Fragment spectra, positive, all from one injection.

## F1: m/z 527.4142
133.065(2.50) 226.181(2.67) 228.159(84.72)(C12H22NO3+) 283.238(100.00)(C16H31N2O2+) 300.264(2.96) 509.406(6.73)(C28H53N4O4+) 510.389(6.42)(C28H52N3O5+) 527.416(97.22)(C28H55N4O5+ (precursor))
Assignment: C28H55N4O5+; most likely C28H54N4O5 as [M+H]+. No structure assigned. Likely class: Fatty Acyls. Retention 4.1 min.

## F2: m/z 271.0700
81.070(2.42) 95.086(4.35) 107.086(2.28) 109.101(2.16) 243.076(100.00)(C13H11N2O3+) 252.160(4.24) 271.071(85.94)(C14H11N2O4+ (precursor))
Assignment: C14H11N2O4+; most likely C14H10N2O4 as [M+H]+. No structure assigned. Retention 4.1 min.

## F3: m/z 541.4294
228.159(64.55)(C12H22NO3+) 297.253(100.00)(C17H33N2O2+) 302.244(2.64) 314.279(3.35) 523.421(4.07)(C29H55N4O4+) 524.404(4.09)(C29H54N3O5+) 541.432(86.28)(C29H57N4O5+ (precursor))
Assignment: C29H57N4O5+; most likely C29H56N4O5 as [M+H]+. No structure assigned. Likely class: Fatty Acyls. Retention 4.3 min.

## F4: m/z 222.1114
82.065(27.98)(C5H8N+) 109.065(29.13)(C7H9O+) 110.060(42.16)(C6H8NO+) 119.085(23.21)(C9H11+) 138.055(90.97)(C7H8NO2+) 139.924(90.87) 148.112(29.64)(C10H14N+) 157.934(52.73) 161.132(40.23) 175.148(24.24) 185.133(25.98) 194.117(100.00)(C11H16NO2+) 203.143(37.55) 222.112(27.78)(C12H16NO3+ (precursor))
Assignment: Composition C12H16NO3+; not identified further. Retention 4.3 min.

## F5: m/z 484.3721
70.065(24.73)(C4H8N+) 112.076(28.05)(C6H10NO+) 114.091(4.24)(C6H12NO+) 169.133(93.51)(C9H17N2O+) 336.253(86.04)(C20H34NO3+) 338.268(19.24)(C20H36NO3+) 355.296(8.57)(C20H39N2O3+) 466.363(100.00)(C26H48N3O4+)
Assignment: Formula C26H49N3O5 ([M+H]+), rings plus double bonds: 4. No structure assigned. Retention 4.4 min.

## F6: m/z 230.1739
81.070(5.22)(C6H9+) 83.085(7.28)(C6H11+) 95.086(10.12)(C7H11+) 109.101(6.26)(C8H13+) 137.096(4.28)(C9H13O+) 149.132(20.81)(C11H17+) 155.107(9.81)(C9H15O2+) 164.985(9.69) 166.159(28.17)(C11H20N+) 167.143(12.10)(C11H19O+) 184.170(10.27)(C11H22NO+) 194.154(5.18)(C12H20NO+) 209.060(6.13) 212.164(100.00)(C12H22NO2+)
Assignment: C12H24NO3+; most likely C12H23NO3 as [M+H]+. No structure assigned. Likely class: Fatty Acyls. Retention 4.5 min.
Possible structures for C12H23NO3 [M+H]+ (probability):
  12-amino-12-oxododecanoic acid, NC(=O)CCCCCCCCCCC(=O)O (in silico) 0.21
  something else 0.79

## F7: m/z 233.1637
56.050(2.91) 84.081(100.00)(C5H10N+) 86.096(6.59)(C5H12N+) 105.963(2.54) 107.960(2.33) 112.076(10.64)(C6H10NO+) 148.112(2.41) 151.001(2.67) 151.950(3.00) 151.977(4.52) 160.112(2.69) 173.133(2.02) 191.972(2.44) 233.165(87.21)(C14H21N2O+ (precursor))
Assignment: C14H21N2O+; most likely C14H20N2O as [M+H]+. No structure assigned. Retention 4.5 min.
Possible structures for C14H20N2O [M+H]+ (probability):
  Cc1cccc(C)c1NC(=O)CN(C)C1CC1 (in silico) 0.10
  something else 0.90

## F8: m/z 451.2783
81.070(1.22) 95.086(1.09) 107.086(1.09) 109.065(7.08)(C7H9O+) 111.055(16.96)(C5H7N2O+) 121.101(2.05)(C9H13+) 157.061(48.61)(C6H9N2O3+) 269.190(4.24)(C19H25O+) 271.205(1.13) 287.201(3.53)(C19H27O2+) 405.273(8.96)(C23H37N2O4+) 433.267(4.27) 451.279(100.00)(C24H39N2O6+ (precursor))
Assignment: Composition C24H39N2O6+; not identified further. Retention 4.5 min.

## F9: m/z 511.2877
109.065(24.44)(C7H9O+) 137.023(5.98)(C7H5O3+) 139.075(5.49)(C8H11O2+) 147.117(10.06)(C11H15+) 149.095(3.24) 159.117(3.02) 161.096(6.33)(C11H13O+) 171.117(3.15) 239.178(11.15) 249.163(30.27)(C19H21+) 267.174(100.00)(C19H23O+) 285.185(89.75)(C19H25O2+) 303.195(8.56)(C19H27O3+) 493.278(12.05)(C27H41O8+)
Assignment: Composition C27H43O9+; not identified further. Likely class: Steroids and steroid derivatives. Retention 4.6 min.

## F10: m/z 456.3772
72.081(2.14)(C4H10N+) 86.096(2.34)(C5H12N+) 95.085(1.87)(C7H11+) 157.169(2.13)(C9H21N2+) 200.128(2.58)(C10H18NO3+) 217.155(1.90)(C10H21N2O3+) 226.216(17.41)(C14H28NO+) 240.232(19.89)(C15H30NO+) 271.201(11.61)(C14H27N2O3+) 311.305(2.54)(C19H39N2O+) 325.321(7.32)(C20H41N2O+) 342.347(8.24)(C20H44N3O+) 355.080(1.78) 456.379(100.00)(C25H50N3O4+ (precursor))
Assignment: C25H50N3O4+; most likely C25H49N3O4 as [M+H]+. No structure assigned. Likely class: Fatty Acyls. Retention 4.9 min.
Possible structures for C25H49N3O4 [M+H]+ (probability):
  CCCCCCCCCCC(=O)NCCCCNCCCCCNC(=O)CCCC(=O)O (in silico) 0.18
  something else 0.82

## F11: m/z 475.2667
109.065(60.01)(C7H9O+) 121.101(13.13)(C9H13+) 133.101(49.46)(C10H13+) 145.101(33.96)(C11H13+) 253.159(90.19)(C18H21O+) 255.174(34.03)(C18H23O+) 271.169(25.51)(C18H23O2+) 281.154(21.18)(C19H21O2+) 285.185(100.00)(C19H25O2+) 299.165(77.25)(C19H23O3+) 301.180(42.82)(C19H25O3+) 429.262(12.01)(C26H37O5+) 457.257(29.47)(C27H37O6+) 475.266(78.08)(C27H39O7+ (precursor))
Assignment: Composition C27H39O7+; not identified further. Retention 4.9 min.

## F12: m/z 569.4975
171.149(3.78) 210.185(73.44)(C13H24NO+) 212.201(20.43)(C13H26NO+) 221.890(2.54) 228.196(24.22)(C13H26NO2+) 254.830(2.51) 325.284(100.00)(C19H37N2O2+) 379.345(4.10) 397.353(16.91)(C22H45N4O2+) 421.378(48.71)(C26H49N2O2+) 439.389(42.58)(C26H51N2O3+) 478.529(2.76) 551.489(82.08)(C32H63N4O3+) 569.499(27.15)(C32H65N4O4+ (precursor))
Assignment: Best formula C32H64N4O4 as [M+H]+; not identified further. Retention 5.1 min.

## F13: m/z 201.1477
57.034(20.12)(C3H5O+) 57.070(100.00)(C4H9+) 67.054(9.58)(C5H7+) 89.060(13.40) 109.101(18.91)(C8H13+) 115.087(11.63) 117.959(8.10) 127.112(45.34)(C8H15O+) 128.950(9.17) 137.019(6.17) 145.122(18.02)(C8H17O2+) 160.035(8.95) 161.029(26.90) 201.148(57.18)(C11H21O3+ (precursor))
Assignment: Composition C11H21O3+; not identified further. Retention 5.2 min.

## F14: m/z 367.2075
271.054(3.04) 307.188(75.10)(C16H28NaO4+) 327.079(3.58) 367.208(100.00)(C18H32NaO6+ (precursor))
Assignment: Composition C18H32NaO6+; not identified further. Retention 5.8 min.
Possible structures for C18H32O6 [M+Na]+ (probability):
  CCCCCC(O)C1CC(OC(C)=O)C(CCCC(=O)OCC)O1 0.06
  CCCCCC(O)C1CC(OC(C)=O)C(CCC(CC)C(=O)O)O1 0.03
  something else 0.91

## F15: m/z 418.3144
57.070(2.31) 70.065(80.96)(C4H8N+) 116.071(28.10)(C5H10NO2+) 162.112(20.73)(C7H16NO3+) 172.097(9.36)(C8H14NO3+) 208.118(100.00)(C8H18NO5+) 285.242(8.77)(C17H33O3+) 326.268(6.30)(C19H36NO3+) 372.310(2.03) 418.314(23.21)(C22H44NO6+ (precursor))
Assignment: Level 4: C22H43NO6 | [M+H]+. Retention 6.5 min.

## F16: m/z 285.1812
57.034(2.13)(C3H5O+) 57.070(18.51)(C4H9+) 71.086(13.62)(C5H11+) 81.070(5.81)(C6H9+) 85.101(7.45)(C6H13+) 95.086(7.53)(C7H11+) 109.101(5.74)(C8H13+) 123.117(2.03)(C9H15+) 149.011(1.94) 203.031(1.97) 221.043(9.43) 221.997(8.62) 233.901(3.17) 285.182(100.00)(C17H26NaO2+ (precursor))
Assignment: Composition C17H26NaO2+; not identified further. This ion alone may not settle the call. Retention 6.8 min.

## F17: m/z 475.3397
81.070(95.61)(C6H9+) 93.070(42.92)(C7H9+) 95.085(100.00)(C7H11+) 109.101(59.33)(C8H13+) 133.101(47.53)(C10H13+) 135.117(67.33)(C10H15+) 137.132(53.47)(C10H17+) 145.101(59.67)(C11H13+) 191.107(39.11)(C12H15O2+) 305.249(49.24) 397.309(50.49)(C27H41O2+) 411.327(54.59)(C28H43O2+) 421.310(88.09)(C29H41O2+) 439.323(64.31)
Assignment: Composition C29H47O5+; not identified further. Retention 6.8 min.

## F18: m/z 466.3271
60.081(4.60)(C3H10N+) 86.096(35.06)(C5H12N+) 104.107(100.00)(C5H14NO+) 117.851(2.78) 125.000(18.16)(C2H6O4P+) 162.057(2.85) 181.026(22.97)(C5H10O5P+) 184.073(34.57)(C5H15NO4P+) 240.099(23.91)(C8H19NO5P+) 307.730(2.97) 466.328(32.08)(C23H49NO6P+ (precursor))
Assignment: C23H49NO6P+; most likely C23H48NO6P as [M+H]+. No structure assigned. Retention 6.8 min.

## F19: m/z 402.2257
84.044(22.27)(C4H6NO+) 135.117(17.71)(C10H15+) 172.060(28.52)(C7H10NO4+) 173.132(100.00)(C13H17+) 175.148(17.54)(C13H19+) 187.148(19.15)(C14H19+) 189.163(35.47)(C14H21+) 198.039(53.27)(C8H8NO5+) 205.195(17.68)(C15H25+) 212.091(25.78)(C10H14NO4+) 213.164(53.81)(C16H21+) 216.050(25.88) 283.262(27.34) 384.217(42.87)(C23H30NO4+)
Assignment: Composition C23H32NO5+; not identified further. Retention 7.4 min.

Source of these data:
Organism or sample type: Equus quagga boehmi
MS platform: Q Exactive
Run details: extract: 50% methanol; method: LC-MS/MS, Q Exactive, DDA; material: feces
Title: LC-MS/MS metabolomes of fecal samples from zoo mammals
